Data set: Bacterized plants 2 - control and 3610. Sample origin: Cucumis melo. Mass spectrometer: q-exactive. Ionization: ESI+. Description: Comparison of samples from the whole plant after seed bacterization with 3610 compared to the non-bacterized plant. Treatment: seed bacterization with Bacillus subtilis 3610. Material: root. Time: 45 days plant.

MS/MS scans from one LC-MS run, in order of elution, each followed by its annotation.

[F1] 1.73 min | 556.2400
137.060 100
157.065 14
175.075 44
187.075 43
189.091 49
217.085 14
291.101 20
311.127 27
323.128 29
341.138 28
Level 2: C26H34O12 | [M+NH4]+ | COc1cc(C(O)C2COC(c3ccc(OC4OC(CO)C(O)C(O)C4O)c(OC)c3)C2CO)ccc1O A positional isomer or stereoisomer could give the same spectrum. Belongs to Lignans, neolignans and related compounds > Lignan glycosides.
Fragment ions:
  291.101 C19H15O3+
  217.085 C13H13O3+
  189.091 C12H13O2+
  187.075 C12H11O2+
  175.075 C11H11O2+
  157.065 C11H9O+
  137.060 C8H9O2+

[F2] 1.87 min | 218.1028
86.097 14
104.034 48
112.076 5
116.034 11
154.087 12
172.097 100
Likely formula C9H15NO5 ([M+H]+, ion C9H16NO5+). Likely class: Carboxylic acids and derivatives.
Fragment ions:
  172.097 C8H14NO3+ (loss of CH2O2)
  154.087 C8H12NO2+ (loss of CH2O2 + H2O)
  116.034 C4H6NO3+
  112.076 C6H10NO+
  104.034 C3H6NO3+
  86.097 C5H12N+
Candidates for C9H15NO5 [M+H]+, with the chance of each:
  12% 2-[(2-carboxyacetyl)amino]-3-methylpentanoic acid, CCC(C)C(NC(=O)CC(=O)O)C(=O)O (in silico)
  3% 2-[(2-carboxyacetyl)amino]-4-methylpentanoic acid, CC(C)CC(NC(=O)CC(=O)O)C(=O)O (in silico)
  85% none of these

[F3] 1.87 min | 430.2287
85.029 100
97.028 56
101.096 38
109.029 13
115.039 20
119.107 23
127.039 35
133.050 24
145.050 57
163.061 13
Likely formula C17H32O11 ([M+NH4]+, ion C17H36NO11+). Likely class: Fatty Acyls.
Fragment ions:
  163.061 C6H11O5+
  145.050 C6H9O4+
  133.050 C5H9O4+
  127.039 C6H7O3+
  119.107 C6H15O2+
  115.039 C5H7O3+
  109.029 C6H5O2+
  101.096 C6H13O+
  97.028 C5H5O2+
  85.029 C4H5O2+

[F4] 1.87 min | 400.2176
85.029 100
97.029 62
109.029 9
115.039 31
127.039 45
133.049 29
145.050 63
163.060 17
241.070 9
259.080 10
Likely formula C16H30O10 ([M+NH4]+, ion C16H34NO10+). Likely class: Fatty Acyls.
Fragment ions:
  163.060 C6H11O5+
  145.050 C6H9O4+
  133.049 C5H9O4+
  127.039 C6H7O3+
  115.039 C5H7O3+
  109.029 C6H5O2+
  97.029 C5H5O2+
  85.029 C4H5O2+
Candidates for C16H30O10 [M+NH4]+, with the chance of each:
  13% CC(C)CCOC1OC(COC2OCC(O)C(O)C2O)C(O)C(O)C1O
  7% CCCCCOC1OC(COC2OCC(O)C(O)C2O)C(O)C(O)C1O (in silico)
  80% none of these

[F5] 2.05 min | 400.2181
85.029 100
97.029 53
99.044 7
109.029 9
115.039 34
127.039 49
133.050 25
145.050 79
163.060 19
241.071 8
Likely formula C16H30O10 ([M+NH4]+, ion C16H34NO10+). Likely class: Fatty Acyls.
Fragment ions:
  163.060 C6H11O5+
  145.050 C6H9O4+
  133.050 C5H9O4+
  127.039 C6H7O3+
  115.039 C5H7O3+
  109.029 C6H5O2+
  99.044 C5H7O2+
  97.029 C5H5O2+
  85.029 C4H5O2+
Candidates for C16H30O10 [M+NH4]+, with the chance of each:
  10% CC(C)CCOC1OC(COC2OCC(O)C(O)C2O)C(O)C(O)C1O
  8% CCCCCOC1OC(COC2OCC(O)C(O)C2O)C(O)C(O)C1O (in silico)
  82% none of these

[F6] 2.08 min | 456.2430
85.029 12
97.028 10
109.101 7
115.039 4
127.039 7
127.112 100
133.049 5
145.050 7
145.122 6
Likely formula C19H34O11 ([M+NH4]+, ion C19H38NO11+). Likely class: Fatty Acyls.
Fragment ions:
  145.122 C8H17O2+
  145.050 C6H9O4+
  133.049 C5H9O4+
  127.112 C8H15O+
  127.039 C6H7O3+
  109.101 C8H13+
  97.028 C5H5O2+
  85.029 C4H5O2+

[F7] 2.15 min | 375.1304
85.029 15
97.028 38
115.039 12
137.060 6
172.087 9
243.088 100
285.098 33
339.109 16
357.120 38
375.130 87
Likely formula C17H18N4O6 ([M+H]+, ion C17H19N4O6+). Likely class: Pteridines and derivatives.
Fragment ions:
  375.130 C17H19N4O6+ (precursor)
  357.120 C17H17N4O5+ (loss of H2O)
  339.109 C17H15N4O4+ (loss of 2 H2O)
  285.098 C14H13N4O3+ (loss of C3H6O3)
  243.088 C12H11N4O2+
  172.087 C10H10N3+
  137.060 C8H9O2+
  115.039 C5H7O3+
  97.028 C5H5O2+
  85.029 C4H5O2+
Candidates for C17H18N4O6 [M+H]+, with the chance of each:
  30% Cc1cc2nc3c(=O)[nH]c(=O)nc-3n(CC(O)C(O)C(=O)CO)c2cc1C
  12% Cc1cc2nc3c(=O)[nH]c(=O)nc-3n(CC3OC(O)C(O)C3O)c2cc1C
  58% none of these

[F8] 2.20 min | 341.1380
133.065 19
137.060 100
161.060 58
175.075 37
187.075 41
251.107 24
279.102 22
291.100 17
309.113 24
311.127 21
The ion is C20H21O5+.
Fragment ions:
  311.127 C19H19O4+ (loss of CH2O)
  309.113 C19H17O4+ (loss of CH4O)
  279.102 C18H15O3+ (loss of C2H6O2)
  251.107 C17H15O2+ (loss of C3H6O3)
  187.075 C12H11O2+
  175.075 C11H11O2+
  161.060 C10H9O2+
  137.060 C8H9O2+
  133.065 C9H9O+

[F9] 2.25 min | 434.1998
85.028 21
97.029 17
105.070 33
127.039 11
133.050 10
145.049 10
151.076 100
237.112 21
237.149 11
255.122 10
The ion is C17H33NNaO10+. Another ion of the same compound would help confirm this.
Fragment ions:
  237.149 C14H21O3+
  237.112 C13H17O4+
  151.076 C9H11O2+
  145.049 C6H9O4+
  133.050 C5H9O4+
  127.039 C6H7O3+
  105.070 C8H9+
  97.029 C5H5O2+
  85.028 C4H5O2+

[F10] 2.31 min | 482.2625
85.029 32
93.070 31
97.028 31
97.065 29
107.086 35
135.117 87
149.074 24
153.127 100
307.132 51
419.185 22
Likely formula C21H36O11 ([M+NH4]+, ion C21H40NO11+).
Fragment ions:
  153.127 C10H17O+
  135.117 C10H15+
  107.086 C8H11+
  97.065 C6H9O+
  97.028 C5H5O2+
  93.070 C7H9+
  85.029 C4H5O2+

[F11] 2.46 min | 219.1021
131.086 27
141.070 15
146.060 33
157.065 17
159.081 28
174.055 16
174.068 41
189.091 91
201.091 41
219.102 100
The ion is C13H15O3+.
Fragment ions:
  219.102 C13H15O3+ (precursor)
  201.091 C13H13O2+ (loss of H2O)
  189.091 C12H13O2+ (loss of CH2O)
  174.068 C11H10O2+•
  159.081 C11H11O+ (loss of C2H4O2)
  157.065 C11H9O+ (loss of C2H6O2)
  141.070 C11H9+ (loss of C2H6O3)
  131.086 C10H11+ (loss of C3H4O3)

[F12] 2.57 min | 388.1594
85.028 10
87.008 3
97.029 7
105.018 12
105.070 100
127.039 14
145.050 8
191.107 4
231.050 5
Likely formula C17H22O9 ([M+NH4]+, ion C17H26NO9+).
Fragment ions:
  231.050 C9H11O7+
  145.050 C6H9O4+
  127.039 C6H7O3+
  105.070 C8H9+
  105.018 C3H5O4+
  97.029 C5H5O2+
  85.028 C4H5O2+
Candidates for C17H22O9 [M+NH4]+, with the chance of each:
  19% CC(OC1OC(COC(=O)CC(=O)O)C(O)C(O)C1O)c1ccccc1 (in silico)
  3% O=C(O)CC(=O)OCC1OC(OCCc2ccccc2)C(O)C(O)C1O (in silico)
  78% none of these

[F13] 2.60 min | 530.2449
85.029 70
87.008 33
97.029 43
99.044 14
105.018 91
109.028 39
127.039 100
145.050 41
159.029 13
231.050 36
Likely formula C21H36O14 ([M+NH4]+, ion C21H40NO14+).
Fragment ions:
  231.050 C9H11O7+
  159.029 C6H7O5+
  145.050 C6H9O4+
  127.039 C6H7O3+
  109.028 C6H5O2+
  105.018 C3H5O4+
  99.044 C5H7O2+
  97.029 C5H5O2+
  87.008 C3H3O3+
  85.029 C4H5O2+

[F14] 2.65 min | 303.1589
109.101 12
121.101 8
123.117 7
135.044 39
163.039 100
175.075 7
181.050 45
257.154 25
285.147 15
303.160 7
The ion is C18H23O4+.
Fragment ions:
  303.160 C18H23O4+ (precursor)
  285.147 C18H21O3+ (loss of H2O)
  257.154 C17H21O2+ (loss of CH2O2)
  181.050 C9H9O4+
  175.075 C11H11O2+
  163.039 C9H7O3+
  135.044 C8H7O2+
  123.117 C9H15+
  121.101 C9H13+
  109.101 C8H13+

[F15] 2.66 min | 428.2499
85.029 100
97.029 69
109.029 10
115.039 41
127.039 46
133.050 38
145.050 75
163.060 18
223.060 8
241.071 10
Likely formula C18H34O10 ([M+NH4]+, ion C18H38NO10+). Likely class: Fatty Acyls.
Fragment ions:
  223.060 C11H11O5+
  163.060 C6H11O5+
  145.050 C6H9O4+
  133.050 C5H9O4+
  127.039 C6H7O3+
  115.039 C5H7O3+
  109.029 C6H5O2+
  97.029 C5H5O2+
  85.029 C4H5O2+

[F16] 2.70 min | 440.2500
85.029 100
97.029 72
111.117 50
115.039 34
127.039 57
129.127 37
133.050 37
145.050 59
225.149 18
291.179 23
Likely formula C19H34O10 ([M+NH4]+, ion C19H38NO10+). Likely class: Fatty Acyls.
Fragment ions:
  291.179 C14H27O6+
  225.149 C13H21O3+
  145.050 C6H9O4+
  133.050 C5H9O4+
  129.127 C8H17O+
  127.039 C6H7O3+
  115.039 C5H7O3+
  111.117 C8H15+
  97.029 C5H5O2+
  85.029 C4H5O2+

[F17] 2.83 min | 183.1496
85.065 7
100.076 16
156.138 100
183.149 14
Likely formula C10H18N2O ([M+H]+, ion C10H19N2O+).
Fragment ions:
  183.149 C10H19N2O+ (precursor)
  156.138 C9H18NO+ (loss of HCN)
  100.076 C5H10NO+ (loss of C5H9N)
  85.065 C5H9O+ (loss of C5H10N2)

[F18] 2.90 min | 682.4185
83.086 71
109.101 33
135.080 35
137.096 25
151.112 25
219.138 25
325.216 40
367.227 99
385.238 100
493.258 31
Likely formula C36H56O11 ([M+NH4]+, ion C36H60NO11+). Likely class: Steroids and steroid derivatives.
Fragment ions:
  385.238 C24H33O4+
  367.227 C24H31O3+
  325.216 C22H29O2+
  219.138 C14H19O2+
  151.112 C10H15O+
  137.096 C9H13O+
  135.080 C9H11O+
  109.101 C8H13+
  83.086 C6H11+

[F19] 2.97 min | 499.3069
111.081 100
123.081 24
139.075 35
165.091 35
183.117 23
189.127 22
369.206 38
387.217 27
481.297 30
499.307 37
The ion is C30H43O6+. Likely class: Steroids and steroid derivatives.
Fragment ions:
  499.307 C30H43O6+ (precursor)
  481.297 C30H41O5+ (loss of H2O)
  387.217 C23H31O5+
  369.206 C23H29O4+
  189.127 C13H17O+
  183.117 C14H15+
  165.091 C10H13O2+
  139.075 C8H11O2+
  123.081 C8H11O+
  111.081 C7H11O+

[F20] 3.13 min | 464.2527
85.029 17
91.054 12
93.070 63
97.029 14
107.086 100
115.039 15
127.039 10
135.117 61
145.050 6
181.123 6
CC1(C)C2CC=C(COC3OC(COC4OCC(O)(CO)C4O)C(O)C(O)C3O)C1C2 or a close isomer (C21H34O10, [M+NH4]+). Likely class: Prenol lipids.
Fragment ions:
  181.123 C11H17O2+
  145.050 C6H9O4+
  135.117 C10H15+
  127.039 C6H7O3+
  115.039 C5H7O3+
  107.086 C8H11+
  97.029 C5H5O2+
  93.070 C7H9+
  91.054 C7H7+
  85.029 C4H5O2+
Candidates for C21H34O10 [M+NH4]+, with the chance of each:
  9% CC1(C)C2CC=C(COC3OC(COC4OC(CO)C(O)C4O)C(O)C(O)C3O)C1C2
  9% CC1(C)C2CC=C(COC3OC(COC4OCC(O)(CO)C4O)C(O)C(O)C3O)C1C2
  8% CC1(C)C2C=C(COC3OC(COC4OCC(O)(CO)C4O)C(O)C(O)C3O)CC1C2
  5% CC1(C)C2CC=C(COC3OC(COC4OCC(O)C(O)C4O)C(O)C(O)C3O)C1C2
  69% none of these

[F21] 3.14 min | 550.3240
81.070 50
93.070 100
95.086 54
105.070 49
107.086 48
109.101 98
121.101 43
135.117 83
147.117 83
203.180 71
Likely formula C26H44O11 ([M+NH4]+, ion C26H48NO11+). Likely class: Prenol lipids.
Fragment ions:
  203.180 C15H23+
  147.117 C11H15+
  135.117 C10H15+
  121.101 C9H13+
  109.101 C8H13+
  107.086 C8H11+
  105.070 C8H9+
  95.086 C7H11+
  93.070 C7H9+
  81.070 C6H9+

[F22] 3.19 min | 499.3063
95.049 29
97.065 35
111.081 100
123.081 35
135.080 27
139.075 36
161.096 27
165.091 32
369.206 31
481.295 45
The ion is C30H43O6+. Likely class: Steroids and steroid derivatives.
Fragment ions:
  481.295 C30H41O5+ (loss of H2O)
  369.206 C23H29O4+
  165.091 C10H13O2+
  161.096 C11H13O+
  139.075 C8H11O2+
  135.080 C9H11O+
  123.081 C8H11O+
  111.081 C7H11O+
  97.065 C6H9O+
  95.049 C6H7O+

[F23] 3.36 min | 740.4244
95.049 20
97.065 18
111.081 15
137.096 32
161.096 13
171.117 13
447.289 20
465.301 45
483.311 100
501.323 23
Likely formula C38H58O13 ([M+NH4]+, ion C38H62NO13+). Likely class: Steroids and steroid derivatives.
Fragment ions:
  501.323 C30H45O6+
  483.311 C30H43O5+
  171.117 C13H15+
  161.096 C11H13O+
  137.096 C9H13O+
  111.081 C7H11O+
  97.065 C6H9O+
  95.049 C6H7O+
Candidates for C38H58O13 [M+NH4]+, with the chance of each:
  20% CC(=O)OC(C)(C)C=CC(=O)C(C)(O)C1C(O)CC2(C)C3CC=C4C(CC(OC5OC(CO)C(O)C(O)C5O)C(O)C4(C)C)C3(C)C(=O)CC12C
  80% none of these

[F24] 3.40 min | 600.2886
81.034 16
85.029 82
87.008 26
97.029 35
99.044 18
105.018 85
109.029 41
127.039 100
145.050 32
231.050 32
Likely formula C25H42O15 ([M+NH4]+, ion C25H46NO15+).
Fragment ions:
  231.050 C9H11O7+
  145.050 C6H9O4+
  127.039 C6H7O3+
  109.029 C6H5O2+
  105.018 C3H5O4+
  99.044 C5H7O2+
  97.029 C5H5O2+
  87.008 C3H3O3+
  85.029 C4H5O2+
  81.034 C5H5O+

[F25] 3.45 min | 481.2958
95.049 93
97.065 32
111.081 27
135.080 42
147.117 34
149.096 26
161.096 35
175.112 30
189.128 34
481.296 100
The ion is C30H41O5+. Likely class: Steroids and steroid derivatives. May be an in-source fragment.
Fragment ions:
  481.296 C30H41O5+ (precursor)
  189.128 C13H17O+
  175.112 C12H15O+
  161.096 C11H13O+
  149.096 C10H13O+
  147.117 C11H15+
  135.080 C9H11O+
  111.081 C7H11O+
  97.065 C6H9O+
  95.049 C6H7O+

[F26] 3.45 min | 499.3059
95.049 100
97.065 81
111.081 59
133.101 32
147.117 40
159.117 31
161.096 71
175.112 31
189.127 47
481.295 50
The ion is C30H43O6+. Likely class: Steroids and steroid derivatives.
Fragment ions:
  481.295 C30H41O5+ (loss of H2O)
  189.127 C13H17O+
  175.112 C12H15O+
  161.096 C11H13O+
  159.117 C12H15+
  147.117 C11H15+
  133.101 C10H13+
  111.081 C7H11O+
  97.065 C6H9O+
  95.049 C6H7O+

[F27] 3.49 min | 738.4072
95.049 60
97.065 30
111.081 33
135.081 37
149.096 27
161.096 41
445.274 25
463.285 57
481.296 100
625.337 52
Level 3: C38H56O13 | [M+NH4]+ | Cucurbitacin B 2-O-beta-D-glucoside or isomer | CC(=O)OC(C)(C)C=CC(=O)C(C)(O)C1C(O)CC2(C)C3CC=C4C(CC(OC5OC(CO)C(O)C(O)C5O)C(=O)C4(C)C)C3(C)C(=O)CC12C. Compound class: Lipids and lipid-like molecules > Steroids and steroid derivatives.
Fragment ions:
  481.296 C30H41O5+
  161.096 C11H13O+
  149.096 C10H13O+
  135.081 C9H11O+
  111.081 C7H11O+
  97.065 C6H9O+
  95.049 C6H7O+

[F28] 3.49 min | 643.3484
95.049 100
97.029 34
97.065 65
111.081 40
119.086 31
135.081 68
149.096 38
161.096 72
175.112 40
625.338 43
The ion is C36H51O10+. Likely class: Steroids and steroid derivatives.
Fragment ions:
  625.338 C36H49O9+ (loss of H2O)
  175.112 C12H15O+
  161.096 C11H13O+
  149.096 C10H13O+
  135.081 C9H11O+
  119.086 C9H11+
  111.081 C7H11O+
  97.065 C6H9O+
  97.029 C5H5O2+
  95.049 C6H7O+

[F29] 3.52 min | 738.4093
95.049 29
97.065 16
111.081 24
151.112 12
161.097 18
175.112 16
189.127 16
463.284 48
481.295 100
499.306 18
Formula C38H56O13, ion [M+NH4]+. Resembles Cucurbitacin B 2-O-beta-D-glucoside (CC(=O)OC(C)(C)C=CC(=O)C(C)(O)C1C(O)CC2(C)C3CC=C4C(CC(OC5OC(CO)C(O)C(O)C5O)C(=O)C4(C)C)C3(C)C(=O)CC12C) but not peak for peak; possibly an isomer. Compound class: Steroids and steroid derivatives.
Fragment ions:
  481.295 C30H41O5+
  189.127 C13H17O+
  175.112 C12H15O+
  161.097 C11H13O+
  151.112 C10H15O+
  111.081 C7H11O+
  97.065 C6H9O+
  95.049 C6H7O+

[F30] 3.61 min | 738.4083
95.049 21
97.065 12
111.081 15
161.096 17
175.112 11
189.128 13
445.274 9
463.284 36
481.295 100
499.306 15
[M+NH4]+ of C38H56O13. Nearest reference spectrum Cucurbitacin B 2-O-beta-D-glucoside, CC(=O)OC(C)(C)C=CC(=O)C(C)(O)C1C(O)CC2(C)C3CC=C4C(CC(OC5OC(CO)C(O)C(O)C5O)C(=O)C4(C)C)C3(C)C(=O)CC12C; the fit is partial, so an isomer is as likely. Belongs to Lipids and lipid-like molecules > Steroids and steroid derivatives.
Fragment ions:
  481.295 C30H41O5+
  189.128 C13H17O+
  175.112 C12H15O+
  161.096 C11H13O+
  111.081 C7H11O+
  97.065 C6H9O+
  95.049 C6H7O+

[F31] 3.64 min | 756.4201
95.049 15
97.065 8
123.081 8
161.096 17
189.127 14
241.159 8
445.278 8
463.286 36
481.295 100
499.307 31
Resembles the [M+NH4]+ spectrum of Cucurbitacin B 2-O-beta-D-glucoside (CC(=O)OC(C)(C)C=CC(=O)C(C)(O)C1C(O)CC2(C)C3CC=C4C(CC(OC5OC(CO)C(O)C(O)C5O)C(=O)C4(C)C)C3(C)C(=O)CC12C, m/z 738.4059); the precursor differs by +H2O. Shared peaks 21, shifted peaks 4. That gives C38H62NO14+. The scaffold is a hypothesis.
Fragment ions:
  499.307 C30H43O6+
  241.159 C17H21O+
  189.127 C13H17O+
  161.096 C11H13O+
  123.081 C8H11O+
  97.065 C6H9O+
  95.049 C6H7O+

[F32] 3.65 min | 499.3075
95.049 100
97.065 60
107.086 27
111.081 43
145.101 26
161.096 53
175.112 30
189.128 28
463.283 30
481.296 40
The ion is C30H43O6+. Likely class: Steroids and steroid derivatives.
Fragment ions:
  481.296 C30H41O5+ (loss of H2O)
  463.283 C30H39O4+ (loss of 2 H2O)
  189.128 C13H17O+
  175.112 C12H15O+
  161.096 C11H13O+
  145.101 C11H13+
  111.081 C7H11O+
  107.086 C8H11+
  97.065 C6H9O+
  95.049 C6H7O+

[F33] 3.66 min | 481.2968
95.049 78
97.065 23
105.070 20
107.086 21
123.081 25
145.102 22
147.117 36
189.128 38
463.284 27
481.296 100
The ion is C30H41O5+. Likely class: Steroids and steroid derivatives.
Fragment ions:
  481.296 C30H41O5+ (precursor)
  463.284 C30H39O4+ (loss of H2O)
  189.128 C13H17O+
  147.117 C11H15+
  145.102 C11H13+
  123.081 C8H11O+
  107.086 C8H11+
  105.070 C8H9+
  97.065 C6H9O+
  95.049 C6H7O+

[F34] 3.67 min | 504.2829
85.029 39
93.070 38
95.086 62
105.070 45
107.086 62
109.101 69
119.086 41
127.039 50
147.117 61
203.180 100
Likely formula C24H38O10 ([M+NH4]+, ion C24H42NO10+). Likely class: Prenol lipids.
Fragment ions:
  203.180 C15H23+
  147.117 C11H15+
  127.039 C6H7O3+
  119.086 C9H11+
  109.101 C8H13+
  107.086 C8H11+
  105.070 C8H9+
  95.086 C7H11+
  93.070 C7H9+
  85.029 C4H5O2+

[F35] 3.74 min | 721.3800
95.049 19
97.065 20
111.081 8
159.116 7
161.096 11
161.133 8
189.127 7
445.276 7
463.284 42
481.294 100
Level 3: C38H56O13 | [M+H]+ | Cucurbitacin B 2-O-beta-D-glucoside or isomer | O=C(C=CC(C)(C)OC(C)=O)C(C)(O)C1C(O)CC2(C)C3CC=C4C(CC(OC5OC(CO)C(O)C(O)C5O)C(=O)C4(C)C)C3(C)C(=O)CC12C. Class: Steroids and steroid derivatives.
Fragment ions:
  481.294 C30H41O5+
  463.284 C30H39O4+
  161.096 C11H13O+
  97.065 C6H9O+
  95.049 C6H7O+

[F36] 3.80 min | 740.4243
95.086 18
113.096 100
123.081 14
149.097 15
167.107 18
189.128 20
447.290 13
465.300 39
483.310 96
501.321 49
Likely formula C38H58O13 ([M+NH4]+, ion C38H62NO13+). Likely class: Steroids and steroid derivatives.
Fragment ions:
  501.321 C30H45O6+
  483.310 C30H43O5+
  189.128 C13H17O+
  167.107 C10H15O2+
  149.097 C10H13O+
  123.081 C8H11O+
  113.096 C7H13O+
  95.086 C7H11+
Candidates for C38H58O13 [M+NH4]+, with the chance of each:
  26% Arvenin II, CC(=O)OC(C)(C)CCC(=O)C(C)(O)C1C(O)CC2(C)C3CC=C4C(CC(OC5OC(CO)C(O)C(O)C5O)C(=O)C4(C)C)C3(C)C(=O)CC12C
  74% none of these

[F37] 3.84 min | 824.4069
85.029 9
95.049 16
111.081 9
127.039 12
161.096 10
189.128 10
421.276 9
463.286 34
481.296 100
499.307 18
Likely formula C41H58O16 ([M+NH4]+, ion C41H62NO16+). Likely class: Steroids and steroid derivatives.
Fragment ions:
  499.307 C30H43O6+
  481.296 C30H41O5+
  463.286 C30H39O4+
  421.276 C28H37O3+
  189.128 C13H17O+
  161.096 C11H13O+
  127.039 C6H7O3+
  111.081 C7H11O+
  95.049 C6H7O+
  85.029 C4H5O2+
Candidates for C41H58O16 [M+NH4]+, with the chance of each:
  21% CC(=O)OC(C)(C)C=CC(=O)C(C)(O)C1C(O)CC2(C)C3CC=C4C(CC(OC5OC(COC(=O)CC(=O)O)C(O)C(O)C5O)C(=O)C4(C)C)C3(C)C(=O)CC12C (in silico)
  79% none of these

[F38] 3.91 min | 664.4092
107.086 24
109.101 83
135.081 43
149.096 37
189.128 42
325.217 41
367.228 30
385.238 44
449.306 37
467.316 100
Likely formula C36H54O10 ([M+NH4]+, ion C36H58NO10+). Likely class: Steroids and steroid derivatives.
Fragment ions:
  467.316 C30H43O4+
  385.238 C24H33O4+
  367.228 C24H31O3+
  325.217 C22H29O2+
  189.128 C13H17O+
  149.096 C10H13O+
  135.081 C9H11O+
  109.101 C8H13+
  107.086 C8H11+
Candidates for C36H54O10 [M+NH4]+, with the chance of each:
  12% CC(C)=CC1CC(C)(O)C2C(CC3(C)C4CC=C5C(CC(OC6OC(CO)C(O)C(O)C6O)C(=O)C5(C)C)C4(C)C(=O)CC23C)O1 (in silico)
  88% none of these
